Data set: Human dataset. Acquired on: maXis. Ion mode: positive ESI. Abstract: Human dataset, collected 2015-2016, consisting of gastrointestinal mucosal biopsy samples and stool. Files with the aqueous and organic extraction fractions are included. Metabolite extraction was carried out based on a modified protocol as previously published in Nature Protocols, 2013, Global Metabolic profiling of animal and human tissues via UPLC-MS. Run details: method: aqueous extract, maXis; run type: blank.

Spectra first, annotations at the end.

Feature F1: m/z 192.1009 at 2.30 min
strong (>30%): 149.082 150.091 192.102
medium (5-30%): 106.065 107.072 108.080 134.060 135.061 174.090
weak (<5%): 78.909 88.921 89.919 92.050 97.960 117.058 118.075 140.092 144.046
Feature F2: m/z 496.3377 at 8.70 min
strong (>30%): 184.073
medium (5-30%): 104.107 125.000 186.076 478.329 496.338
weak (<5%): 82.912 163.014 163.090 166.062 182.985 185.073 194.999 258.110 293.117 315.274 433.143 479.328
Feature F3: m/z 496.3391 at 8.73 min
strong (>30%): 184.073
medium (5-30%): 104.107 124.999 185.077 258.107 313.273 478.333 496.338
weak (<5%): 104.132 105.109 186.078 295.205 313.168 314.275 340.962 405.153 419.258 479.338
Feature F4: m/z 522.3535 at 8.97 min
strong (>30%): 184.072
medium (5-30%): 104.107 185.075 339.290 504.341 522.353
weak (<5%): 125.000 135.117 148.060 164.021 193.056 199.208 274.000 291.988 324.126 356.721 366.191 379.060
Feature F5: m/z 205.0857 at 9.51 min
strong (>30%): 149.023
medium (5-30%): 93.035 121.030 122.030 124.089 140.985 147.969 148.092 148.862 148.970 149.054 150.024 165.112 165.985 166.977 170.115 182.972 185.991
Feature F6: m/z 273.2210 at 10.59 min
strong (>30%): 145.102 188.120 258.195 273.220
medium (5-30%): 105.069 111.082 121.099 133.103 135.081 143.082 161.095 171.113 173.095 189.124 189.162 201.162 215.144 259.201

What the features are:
F1 (192.1009): Ion formula C11H14NO2+; adduct and structure open. Likely class: Pyridines and derivatives.
Peak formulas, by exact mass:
  92.050 C6H6N+
  106.065 C7H8N+
  108.080 C7H10N+
  134.060 C8H8NO+
  150.091 C9H12NO+
  174.090 C11H12NO+
  192.102 C11H14NO2+ precursor
F2 (496.3377): Fragments are those of a lysophosphatidylcholine. Mass fits LPC 16:0, C24H50NO7P, as [M+H]+. The spectrum gives chain length, not branching or attachment site.
Peak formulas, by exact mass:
  104.107 C5H14NO+
  125.000 C2H6O4P+
  184.073 C5H15NO4P+
  478.329 C24H49NO6P+
  496.338 C24H51NO7P+ precursor
F3 (496.3391): lysophosphatidylcholine; LPC 16:0; C24H50NO7P; [M+H]+. The spectrum gives chain length, not branching or attachment site.
Peak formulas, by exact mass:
  104.107 C5H14NO+
  124.999 C2H6O4P+
  184.073 C5H15NO4P+
  258.107 C8H21NO6P+
  313.273 C19H37O3+
  496.338 C24H51NO7P+ precursor
F4 (522.3535): Fragments are those of a lysophosphatidylcholine. Mass fits LPC 18:1, C26H52NO7P, as [M+H]+.
Peak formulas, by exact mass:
  104.107 C5H14NO+
  184.072 C5H15NO4P+
  339.290 C21H39O3+
  504.341 C26H51NO6P+
  522.353 C26H53NO7P+ precursor
F5 (205.0857): Ion formula C12H13O3+; adduct and structure open.
Peak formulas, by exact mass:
  149.023 C8H5O3+
F6 (273.2210): Ion formula C19H29O+; adduct and structure open.
Peak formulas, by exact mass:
  105.069 C8H9+
  135.081 C9H11O+
  145.102 C11H13+
  161.095 C11H13O+
  173.095 C12H13O+
  189.162 C14H21+
  201.162 C15H21+
  215.144 C15H19O+
  273.220 C19H29O+ precursor
